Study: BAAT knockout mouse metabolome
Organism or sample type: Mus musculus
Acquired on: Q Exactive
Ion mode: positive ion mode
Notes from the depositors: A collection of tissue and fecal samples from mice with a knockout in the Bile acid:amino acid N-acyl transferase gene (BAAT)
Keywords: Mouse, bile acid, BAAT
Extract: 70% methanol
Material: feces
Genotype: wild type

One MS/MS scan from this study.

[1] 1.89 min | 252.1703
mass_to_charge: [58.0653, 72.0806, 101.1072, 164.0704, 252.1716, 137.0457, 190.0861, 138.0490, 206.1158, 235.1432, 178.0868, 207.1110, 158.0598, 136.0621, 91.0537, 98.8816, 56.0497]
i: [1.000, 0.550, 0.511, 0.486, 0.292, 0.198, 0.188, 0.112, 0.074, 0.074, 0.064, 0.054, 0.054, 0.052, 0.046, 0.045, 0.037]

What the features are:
1 (252.1703): Ion C13H22N3O2+, likely [M+H]+ of C13H21N3O2; structure open. Estimated probability 0.93.
Peak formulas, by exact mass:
  58.0653 C3H8N+
  72.0806 C4H10N+
  91.0537 C7H7+
  101.1072 C5H13N2+
  164.0704 C9H10NO2+ (loss of C4H12N2)
  178.0868 C10H12NO2+ (loss of C3H10N2)
  235.1432 C13H19N2O2+ (loss of NH3)
  252.1716 precursor
